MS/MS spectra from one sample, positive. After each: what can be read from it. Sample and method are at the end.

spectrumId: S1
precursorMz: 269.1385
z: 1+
237.1123: I = 100 [C13H17O4+]
177.0912: I = 99 [C11H13O2+]
205.0862: I = 84 [C12H13O3+]
191.1068: I = 72 [C12H15O2+]
209.1173: I = 49 [C12H17O3+]
159.0806: I = 27 [C11H11O+]
131.0856: I = 22
149.0962: I = 20 [C10H13O+]
163.0755: I = 14 [C10H11O2+]
117.0699: I = 14 [C9H9+]
161.0962: I = 10 [C11H13O+]
135.0805: I = 10 [C9H11O+]
219.1019: I = 8 [C13H15O3+]
269.1366: I = 8 [precursor]
119.0856: I = 7 [C9H11+]
187.0754: I = 7 [C12H11O2+]
133.1012: I = 6 [C10H13+]
105.0700: I = 4
107.0856: I = 4
193.1223: I = 3
121.1012: I = 3
175.1121: I = 3
195.1017: I = 3
91.0542: I = 3
145.0649: I = 2
93.0699: I = 2
121.0650: I = 2
251.1477: I = 2
Assignment: The ion is C14H21O5+. tR 6.4 min.

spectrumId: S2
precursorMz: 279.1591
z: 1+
219.1384: I = 100 [C14H19O2+]
279.1590: I = 40 [precursor]
261.1487: I = 10 [C16H21O3+]
185.0811: I = 9 [C9H13O4+]
167.0705: I = 5 [C9H11O3+]
111.0805: I = 4 [C7H11O+]
171.1021: I = 3
113.0962: I = 3
201.1277: I = 2
159.1171: I = 2
81.0701: I = 2
159.0809: I = 2
145.1013: I = 2
173.0964: I = 2
135.0805: I = 2
95.0856: I = 2
201.0913: I = 2
141.0912: I = 2
139.0754: I = 2
131.0855: I = 2
221.1173: I = 2
93.0700: I = 2
243.1386: I = 2
191.1068: I = 2
233.1534: I = 1
177.0913: I = 1
173.1328: I = 1
187.1121: I = 1
Assignment: The ion is C16H23O4+. tR 6.1 min.

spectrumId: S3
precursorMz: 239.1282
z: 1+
239.1271: I = 100 [precursor]
109.1013: I = 90 [C8H13+]
179.1067: I = 45 [C11H15O2+]
179.0705: I = 36 [C10H11O3+]
127.1119: I = 34 [C8H15O+]
147.0442: I = 30
161.0963: I = 27 [C11H13O+]
207.0654: I = 27
221.1168: I = 18 [C13H17O3+]
133.1013: I = 18 [C10H13+]
207.1009: I = 16 [C12H15O3+]
137.0963: I = 14 [C9H13O+]
207.0296: I = 13
119.0857: I = 13 [C9H11+]
165.0914: I = 13 [C10H13O2+]
95.0856: I = 13 [C7H11+]
147.0807: I = 12 [C10H11O+]
151.0755: I = 12 [C9H11O2+]
193.1225: I = 11 [C12H17O2+]
137.0598: I = 11 [C8H9O2+]
109.0649: I = 10 [C7H9O+]
105.0700: I = 10 [C8H9+]
197.1170: I = 10 [C11H17O3+]
189.0911: I = 9 [C12H13O2+]
107.0857: I = 9 [C8H11+]
95.0492: I = 8 [C6H7O+]
123.0442: I = 8 [C7H7O2+]
123.0806: I = 7 [C8H11O+]
Assignment: The ion is C13H19O4+. tR 6.1 min.

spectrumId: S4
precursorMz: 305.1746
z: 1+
157.1013: I = 100 [C12H13+]
227.1432: I = 65 [C16H19O+]
231.1381: I = 57 [C15H19O2+]
209.1328: I = 53 [C16H17+]
195.1170: I = 48 [C15H15+]
185.1326: I = 43 [C14H17+]
171.1169: I = 43 [C13H15+]
213.1275: I = 40 [C15H17O+]
255.1381: I = 40 [C17H19O2+]
143.0856: I = 37 [C11H11+]
131.0856: I = 32
305.1745: I = 30 [precursor]
183.1170: I = 29 [C14H15+]
105.0700: I = 27 [C8H9+]
287.1640: I = 27 [C18H23O3+]
199.1482: I = 26 [C15H19+]
81.0701: I = 23 [C6H9+]
273.1484: I = 22 [C17H21O3+]
259.1692: I = 22 [C17H23O2+]
145.1013: I = 21
93.0700: I = 20 [C7H9+]
119.0856: I = 20 [C9H11+]
129.0183: I = 19 [C5H5O4+]
269.1534: I = 18 [C18H21O2+]
245.1534: I = 17 [C16H21O2+]
237.1279: I = 16 [C17H17O+]
109.0649: I = 16 [C7H9O+]
169.1011: I = 15 [C13H13+]
Assignment: The ion is C18H25O4+. tR 5.9 min.

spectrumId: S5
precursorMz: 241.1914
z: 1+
116.1071: I = 100 [C6H14NO+]
98.0965: I = 39 [C6H12N+]
163.0755: I = 39
135.0805: I = 20
241.1913: I = 17 [precursor]
167.0705: I = 16
107.0856: I = 11 [C8H11+]
191.0704: I = 7
81.0701: I = 6 [C6H9+]
139.0754: I = 5 [C8H11O2+]
209.0811: I = 5
223.0968: I = 5
181.0861: I = 5
149.0599: I = 2
111.0805: I = 2
147.0806: I = 2
121.0649: I = 2
93.0700: I = 2
163.1117: I = 2
123.0805: I = 1
79.0545: I = 1
141.0912: I = 1
91.0542: I = 1
83.0858: I = 1
109.1013: I = 1
149.0962: I = 1
125.0962: I = 1
145.0650: I = 1
Assignment: C13H25N2O2+; most likely C13H24N2O2 as [M+H]+. No structure assigned. tR 6.2 min.

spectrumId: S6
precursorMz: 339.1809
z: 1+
271.1331: I = 100 [C17H19O3+]
243.1383: I = 97 [C16H19O2+]
289.1438: I = 95 [C17H21O4+]
225.1282: I = 64 [C16H17O+]
145.1015: I = 58
261.1490: I = 56 [C16H21O3+]
321.1700: I = 54 [C18H25O5+]
197.1328: I = 53 [C15H17+]
229.1227: I = 49 [C15H17O2+]
339.1798: I = 49 [precursor]
253.1227: I = 44 [C17H17O2+]
303.1593: I = 43 [C18H23O4+]
119.0856: I = 41 [C9H11+]
183.1169: I = 38 [C14H15+]
173.0965: I = 38 [C12H13O+]
105.0701: I = 38 [C8H9+]
107.0858: I = 37 [C8H11+]
215.1438: I = 37 [C15H19O+]
143.0857: I = 37 [C11H11+]
157.1016: I = 36 [C12H13+]
159.0807: I = 36 [C11H11O+]
247.1337: I = 36 [C15H19O3+]
81.0702: I = 35 [C6H9+]
131.0857: I = 35
159.1171: I = 34 [C12H15+]
201.1277: I = 33 [C14H17O+]
161.0963: I = 33 [C11H13O+]
215.1075: I = 33
Assignment: The ion is C18H27O6+. tR 6.3 min.

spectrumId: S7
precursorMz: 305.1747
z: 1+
305.1746: I = 100 [precursor]
255.1382: I = 75 [C17H19O2+]
227.1433: I = 66 [C16H19O+]
287.1642: I = 55 [C18H23O3+]
209.1329: I = 54 [C16H17+]
213.1276: I = 44 [C15H17O+]
195.1171: I = 41 [C15H15+]
129.0184: I = 37 [C5H5O4+]
131.0856: I = 35
273.1484: I = 30 [C17H21O3+]
157.1013: I = 28 [C12H13+]
115.0755: I = 28 [C6H11O2+]
237.1281: I = 28 [C17H17O+]
185.1326: I = 27 [C14H17+]
143.0857: I = 24 [C11H11+]
245.1534: I = 23 [C16H21O2+]
199.1483: I = 22 [C15H19+]
145.1013: I = 19
81.0701: I = 19 [C6H9+]
247.1329: I = 19 [C15H19O3+]
159.0807: I = 19 [C11H11O+]
231.1380: I = 18 [C15H19O2+]
171.1170: I = 18 [C13H15+]
147.0806: I = 18 [C10H11O+]
183.1170: I = 17 [C14H15+]
105.0700: I = 17 [C8H9+]
177.0913: I = 16 [C11H13O2+]
185.0809: I = 16 [C9H13O4+]
Assignment: The ion is C18H25O4+. tR 6.2 min.

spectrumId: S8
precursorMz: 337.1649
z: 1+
261.1486: I = 100 [C16H21O3+]
241.1225: I = 95 [C16H17O2+]
259.1330: I = 74 [C16H19O3+]
287.1277: I = 71 [C17H19O4+]
197.1327: I = 46 [C15H17+]
195.1170: I = 46 [C15H15+]
243.1380: I = 45 [C16H19O2+]
269.1173: I = 42 [C17H17O3+]
161.0963: I = 41 [C11H13O+]
215.1432: I = 36 [C15H19O+]
95.0492: I = 35 [C6H7O+]
159.0806: I = 30 [C11H11O+]
213.1276: I = 29 [C15H17O+]
223.1125: I = 28 [C16H15O+]
157.1013: I = 24 [C12H13+]
337.1635: I = 24 [precursor]
319.1540: I = 21 [C18H23O5+]
205.0860: I = 20 [C12H13O3+]
121.0648: I = 18 [C8H9O+]
199.1119: I = 18 [C14H15O+]
149.0962: I = 18 [C10H13O+]
225.1278: I = 17 [C16H17O+]
147.0806: I = 17 [C10H11O+]
227.1071: I = 17 [C15H15O2+]
245.1164: I = 16
171.1169: I = 15 [C13H15+]
119.0856: I = 15 [C9H11+]
143.0857: I = 15 [C11H11+]
Assignment: C18H25O6+; most likely C18H24O6 as [M+H]+. No structure assigned. tR 6.3 min.

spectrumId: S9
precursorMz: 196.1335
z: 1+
178.1228: I = 100 [C11H16NO+]
196.1335: I = 98 [precursor]
150.0914: I = 11 [C9H12NO+]
164.0702: I = 3
136.0756: I = 3
107.0855: I = 3
122.0963: I = 3
105.0700: I = 2
150.1272: I = 2
164.1059: I = 2
133.0649: I = 2
122.1046: I = 2
136.0842: I = 2
160.1206: I = 2
152.1072: I = 2
163.0995: I = 1
93.0700: I = 1
109.1014: I = 1
108.0887: I = 1
113.9636: I = 1
79.0545: I = 1
Assignment: The ion is C11H18NO2+. tR 6.0 min.

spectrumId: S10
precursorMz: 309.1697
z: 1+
81.0701: I = 100 [C6H9+]
145.1013: I = 73
199.1483: I = 56 [C15H19+]
241.1589: I = 54
133.1013: I = 44 [C10H13+]
157.1014: I = 43 [C12H13+]
131.0857: I = 41
95.0856: I = 41 [C7H11+]
105.0700: I = 41 [C8H9+]
273.1850: I = 40
291.1956: I = 40
119.0857: I = 38 [C9H11+]
149.0963: I = 37 [C10H13O+]
213.1641: I = 37 [C16H21+]
107.0857: I = 36 [C8H11+]
309.1685: I = 36 [precursor]
93.0700: I = 33 [C7H9+]
121.1013: I = 31 [C9H13+]
159.1171: I = 31 [C12H15+]
143.0858: I = 30 [C11H11+]
161.0962: I = 30 [C11H13O+]
259.1694: I = 30
171.1171: I = 29 [C13H15+]
273.1490: I = 28 [C17H21O3+]
291.1591: I = 28 [C17H23O4+]
185.1326: I = 26 [C14H17+]
231.1384: I = 25 [C15H19O2+]
115.0755: I = 23 [C6H11O2+]
Assignment: The ion is C17H25O5+. tR 6.3 min.

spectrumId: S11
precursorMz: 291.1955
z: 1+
145.1013: I = 100
199.1482: I = 93 [C15H19+]
241.1589: I = 77 [C17H21O+]
291.1953: I = 77 [precursor]
273.1847: I = 75 [C18H25O2+]
81.0701: I = 57 [C6H9+]
213.1639: I = 56 [C16H21+]
149.0962: I = 53 [C10H13O+]
157.1014: I = 51 [C12H13+]
133.1013: I = 46 [C10H13+]
131.0856: I = 45
259.1691: I = 45 [C17H23O2+]
223.1485: I = 43 [C17H19+]
107.0856: I = 42 [C8H11+]
93.0700: I = 39 [C7H9+]
105.0700: I = 37 [C8H9+]
119.0856: I = 36 [C9H11+]
161.0962: I = 35 [C11H13O+]
115.0755: I = 33 [C6H11O2+]
143.0857: I = 31 [C11H11+]
171.1170: I = 30 [C13H15+]
159.1171: I = 29 [C12H15+]
95.0856: I = 27 [C7H11+]
121.1013: I = 26 [C9H13+]
181.1224: I = 26 [C11H17O2+]
135.1169: I = 25 [C10H15+]
185.1325: I = 24 [C14H17+]
197.1326: I = 24 [C15H17+]
Assignment: The ion is C18H27O3+. tR 6.3 min.

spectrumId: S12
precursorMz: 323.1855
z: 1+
273.1486: I = 100 [C17H21O3+]
255.1382: I = 95 [C17H19O2+]
227.1433: I = 80 [C16H19O+]
209.1328: I = 72 [C16H17+]
195.1170: I = 57 [C15H15+]
213.1276: I = 37 [C15H17O+]
287.1642: I = 36 [C18H23O3+]
237.1277: I = 35 [C17H17O+]
157.1014: I = 34 [C12H13+]
185.1327: I = 34 [C14H17+]
115.0755: I = 34 [C6H11O2+]
305.1745: I = 33 [C18H25O4+]
245.1538: I = 30 [C16H21O2+]
199.1483: I = 30 [C15H19+]
143.0856: I = 30 [C11H11+]
131.0856: I = 30
119.0856: I = 30 [C9H11+]
145.1013: I = 30
161.0963: I = 24 [C11H13O+]
323.1857: I = 22 [precursor]
105.0700: I = 21 [C8H9+]
133.1012: I = 21 [C10H13+]
183.1170: I = 21
175.1119: I = 19 [C12H15O+]
185.0963: I = 18
231.1375: I = 17 [C15H19O2+]
171.0806: I = 17 [C12H11O+]
169.1012: I = 17 [C13H13+]
Assignment: The ion is C18H27O5+. tR 6.1 min.

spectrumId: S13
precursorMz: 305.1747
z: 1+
211.1120: I = 100 [C15H15O+]
213.1276: I = 95 [C15H17O+]
195.1170: I = 83 [C15H15+]
159.0807: I = 78 [C11H11O+]
209.1328: I = 77 [C16H17+]
227.1434: I = 70 [C16H19O+]
255.1382: I = 59 [C17H19O2+]
131.0856: I = 45
157.1014: I = 41 [C12H13+]
237.1277: I = 39 [C17H17O+]
305.1748: I = 38 [precursor]
287.1642: I = 36 [C18H23O3+]
185.1326: I = 33 [C14H17+]
145.1013: I = 30
185.0965: I = 27 [C13H13O+]
129.0183: I = 25 [C5H5O4+]
269.1537: I = 25 [C18H21O2+]
143.0857: I = 24 [C11H11+]
199.1484: I = 24 [C15H19+]
245.1535: I = 24 [C16H21O2+]
231.1382: I = 24 [C15H19O2+]
273.1485: I = 22 [C17H21O3+]
105.0700: I = 21 [C8H9+]
173.0963: I = 21 [C12H13O+]
81.0701: I = 20 [C6H9+]
115.0754: I = 20 [C6H11O2+]
171.1169: I = 20 [C13H15+]
119.0856: I = 20 [C9H11+]
Assignment: The ion is C18H25O4+. tR 6.3 min.

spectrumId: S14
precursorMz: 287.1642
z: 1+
213.1277: I = 100 [C15H17O+]
211.1121: I = 90 [C15H15O+]
287.1632: I = 76 [precursor]
209.1330: I = 66 [C16H17+]
255.1385: I = 65 [C17H19O2+]
227.1436: I = 50 [C16H19O+]
195.1175: I = 42 [C15H15+]
159.0807: I = 28 [C11H11O+]
269.1528: I = 22
237.1278: I = 20 [C17H17O+]
157.1014: I = 19 [C12H13+]
185.0964: I = 16 [C13H13O+]
131.0856: I = 16
185.1326: I = 16 [C14H17+]
173.0963: I = 13 [C12H13O+]
177.0914: I = 13 [C11H13O2+]
93.0700: I = 12 [C7H9+]
163.0755: I = 11 [C10H11O2+]
143.0857: I = 10 [C11H11+]
199.1117: I = 10 [C14H15O+]
199.1483: I = 10 [C15H19+]
183.1169: I = 10 [C14H15+]
135.0806: I = 9 [C9H11O+]
272.9998: I = 9
145.1013: I = 9
195.1014: I = 9 [C11H15O3+]
205.0863: I = 9 [C12H13O3+]
181.1020: I = 9 [C14H13+]
Assignment: The ion is C18H23O3+. tR 6.3 min.

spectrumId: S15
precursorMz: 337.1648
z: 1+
241.1226: I = 100 [C16H17O2+]
287.1279: I = 53 [C17H19O4+]
259.1330: I = 47 [C16H19O3+]
269.1173: I = 46 [C17H17O3+]
213.1276: I = 38 [C15H17O+]
223.1122: I = 38 [C16H15O+]
95.0492: I = 34 [C6H7O+]
195.1171: I = 31 [C15H15+]
199.1119: I = 28 [C14H15O+]
191.0704: I = 22 [C11H11O3+]
337.1640: I = 19 [precursor]
159.0807: I = 19 [C11H11O+]
181.1012: I = 18 [C14H13+]
163.0755: I = 18 [C10H11O2+]
133.0650: I = 17 [C9H9O+]
151.0756: I = 17 [C9H11O2+]
145.0650: I = 17 [C10H9O+]
123.0442: I = 16 [C7H7O2+]
173.0963: I = 16 [C12H13O+]
273.1484: I = 16 [C17H21O3+]
319.1541: I = 15 [C18H23O5+]
105.0700: I = 15 [C8H9+]
251.1071: I = 15 [C17H15O2+]
227.1071: I = 15 [C15H15O2+]
135.0806: I = 15 [C9H11O+]
119.0856: I = 15 [C9H11+]
131.0857: I = 14
155.0856: I = 14 [C12H11+]
Assignment: The ion is C18H25O6+. tR 6.0 min.

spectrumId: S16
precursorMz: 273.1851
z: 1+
273.1850: I = 100 [precursor]
145.1014: I = 85
199.1484: I = 81 [C15H19+]
241.1593: I = 48 [C17H21O+]
157.1015: I = 35 [C12H13+]
223.1489: I = 33 [C17H19+]
213.1640: I = 24 [C16H21+]
131.0857: I = 24
119.0857: I = 21 [C9H11+]
115.0756: I = 20 [C6H11O2+]
81.0702: I = 20 [C6H9+]
159.1171: I = 20 [C12H15+]
171.1171: I = 20 [C13H15+]
197.1328: I = 18 [C15H17+]
143.0858: I = 17 [C11H11+]
93.0701: I = 17 [C7H9+]
209.0969: I = 13
105.0701: I = 12 [C8H9+]
163.0757: I = 12 [C10H11O2+]
181.1015: I = 12
161.0964: I = 11 [C11H13O+]
213.1289: I = 11
199.1121: I = 11 [C14H15O+]
133.1014: I = 10 [C10H13+]
107.0857: I = 10 [C8H11+]
193.1226: I = 9 [C12H17O2+]
95.0857: I = 9 [C7H11+]
185.1327: I = 9 [C14H17+]
Assignment: The ion is C18H25O2+. tR 6.3 min.

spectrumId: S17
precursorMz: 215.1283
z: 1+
129.0910: I = 100 [C7H13O2+]
155.1067: I = 61 [C9H15O2+]
97.0649: I = 35 [C6H9O+]
101.0962: I = 28 [C6H13O+]
111.0441: I = 25 [C6H7O2+]
113.0961: I = 16 [C7H13O+]
197.1173: I = 15 [C11H17O3+]
95.0856: I = 15 [C7H11+]
137.0962: I = 15 [C9H13O+]
141.0910: I = 8 [C8H13O2+]
115.0754: I = 6 [C6H11O2+]
109.0649: I = 6 [C7H9O+]
123.0805: I = 6 [C8H11O+]
157.0861: I = 6 [C8H13O3+]
183.1018: I = 5 [C10H15O3+]
165.0912: I = 4 [C10H13O2+]
143.0704: I = 4
99.0441: I = 3
109.1013: I = 3
215.1278: I = 3 [precursor]
119.0856: I = 2
129.0547: I = 2
161.0810: I = 2
83.0493: I = 2
121.1012: I = 1
147.0806: I = 1
Assignment: The ion is C11H19O4+. tR 6.1 min.

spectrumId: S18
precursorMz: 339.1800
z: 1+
243.1381: I = 100 [C16H19O2+]
289.1436: I = 98 [C17H21O4+]
271.1328: I = 85 [C17H19O3+]
339.1801: I = 79 [precursor]
107.0856: I = 78 [C8H11+]
225.1277: I = 68 [C16H17O+]
229.1224: I = 68 [C15H17O2+]
149.0964: I = 67 [C10H13O+]
121.1012: I = 62 [C9H13+]
321.1701: I = 59 [C18H25O5+]
303.1591: I = 59 [C18H23O4+]
183.1166: I = 56 [C14H15+]
197.1329: I = 53 [C15H17+]
119.0856: I = 53 [C9H11+]
145.1012: I = 52
201.1278: I = 51 [C14H17O+]
93.0699: I = 51 [C7H9+]
151.1118: I = 51 [C10H15O+]
173.0962: I = 50 [C12H13O+]
211.1130: I = 50 [C15H15O+]
147.0806: I = 48 [C10H11O+]
121.0648: I = 48 [C8H9O+]
135.0805: I = 47 [C9H11O+]
179.1067: I = 46 [C11H15O2+]
157.1011: I = 46 [C12H13+]
247.1330: I = 45 [C15H19O3+]
143.0857: I = 44 [C11H11+]
261.1495: I = 44 [C16H21O3+]
Assignment: C18H27O6+; most likely C18H26O6 as [M+H]+. No structure assigned. tR 5.9 min.

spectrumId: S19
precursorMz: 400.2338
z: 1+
273.1486: I = 100 [C17H21O3+]
255.1384: I = 67 [C17H19O2+]
209.1328: I = 45 [C16H17+]
227.1436: I = 41
195.1170: I = 38 [C15H15+]
237.1284: I = 27 [C17H17O+]
287.1645: I = 27 [C18H23O3+]
365.1599: I = 27
291.1595: I = 26 [C17H23O4+]
119.0858: I = 22 [C9H11+]
323.1861: I = 20 [C18H27O5+]
161.0963: I = 19 [C11H13O+]
333.1335: I = 17
351.1441: I = 16
319.1542: I = 15 [C18H23O5+]
133.1013: I = 15 [C10H13+]
213.1281: I = 15 [C15H17O+]
131.0858: I = 14
287.1280: I = 14 [C17H19O4+]
347.1488: I = 14
305.1383: I = 14 [C17H21O5+]
245.1539: I = 13
347.1867: I = 13 [C20H27O5+]
95.0493: I = 13 [C6H7O+]
143.0859: I = 12 [C11H11+]
157.1015: I = 12 [C12H13+]
269.1540: I = 12 [C18H21O2+]
383.1729: I = 12
Assignment: C20H34NO7+; most likely C20H30O7 as [M+NH4]+. No structure assigned. tR 6.1 min.

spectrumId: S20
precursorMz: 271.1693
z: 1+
271.1696: I = 100 [precursor]
197.1326: I = 76 [C15H17+]
239.1444: I = 50
143.0857: I = 29 [C11H11+]
169.1013: I = 28 [C13H13+]
157.1013: I = 26 [C12H13+]
221.1332: I = 22 [C17H17+]
211.1487: I = 21 [C16H19+]
115.0754: I = 19 [C6H11O2+]
155.0856: I = 17 [C12H11+]
195.1170: I = 14 [C15H15+]
183.1168: I = 12 [C14H15+]
161.0963: I = 10 [C11H13O+]
206.1091: I = 9 [C16H14+•]
119.0856: I = 9 [C9H11+]
193.1226: I = 9 [C12H17O2+]
133.1013: I = 9 [C10H13+]
207.1016: I = 8
179.1068: I = 7 [C11H15O2+]
105.0699: I = 7 [C8H9+]
151.0755: I = 7 [C9H11O2+]
183.0807: I = 7 [C13H11O+]
182.1092: I = 7
227.1184: I = 7
129.0548: I = 7
197.0962: I = 7 [C14H13O+]
239.0918: I = 6
142.0779: I = 6
Assignment: The ion is C18H23O2+. tR 6.1 min.

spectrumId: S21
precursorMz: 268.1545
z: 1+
250.1440: I = 100 [C14H20NO3+]
268.1549: I = 31 [precursor]
190.1226: I = 20 [C12H16NO+]
152.0708: I = 11 [C8H10NO2+]
176.1068: I = 7 [C11H14NO+]
218.1176: I = 6 [C13H16NO2+]
200.1071: I = 5 [C13H14NO+]
147.0806: I = 5 [C10H11O+]
236.1307: I = 3
117.0548: I = 2
141.0909: I = 2
149.0964: I = 2
162.1264: I = 2
119.0857: I = 2
81.0701: I = 2
109.0650: I = 2
162.0905: I = 2
163.0996: I = 2
166.0955: I = 2
148.0750: I = 2
251.1280: I = 1
138.0998: I = 1
208.1399: I = 1
180.0743: I = 1
165.0913: I = 1
236.0991: I = 1
148.1203: I = 1
99.0805: I = 1
Assignment: The ion is C14H22NO4+. tR 6.4 min.

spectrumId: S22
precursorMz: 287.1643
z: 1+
257.1538: I = 100 [C17H21O2+]
227.1436: I = 86 [C16H19O+]
287.1646: I = 76 [precursor]
209.1332: I = 54 [C16H17+]
115.0755: I = 43 [C6H11O2+]
195.1172: I = 40 [C15H15+]
223.0963: I = 39
255.1387: I = 35 [C17H19O2+]
243.1132: I = 32
213.1276: I = 30 [C15H17O+]
157.1014: I = 27 [C12H13+]
163.0756: I = 26 [C10H11O2+]
131.0856: I = 24
135.0806: I = 24 [C9H11O+]
143.0855: I = 24 [C11H11+]
195.1013: I = 21 [C11H15O3+]
185.1325: I = 21 [C14H17+]
145.1012: I = 18
177.0913: I = 18 [C11H13O2+]
183.1170: I = 17 [C14H15+]
269.1537: I = 17 [C18H21O2+]
159.0807: I = 16 [C11H11O+]
171.0805: I = 15 [C12H11O+]
199.1482: I = 15 [C15H19+]
261.1235: I = 14
121.0649: I = 13 [C8H9O+]
155.0856: I = 12 [C12H11+]
187.1237: I = 12
Assignment: The ion is C18H23O3+. tR 6.0 min.

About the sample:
Source given for the study: environmental samples
Instrument: Q Exactive
Preparation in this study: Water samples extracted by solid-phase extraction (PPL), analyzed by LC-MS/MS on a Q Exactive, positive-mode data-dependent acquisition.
Setting: coral reef, Moorea
Extract: solid-phase extraction (PPL)
Material: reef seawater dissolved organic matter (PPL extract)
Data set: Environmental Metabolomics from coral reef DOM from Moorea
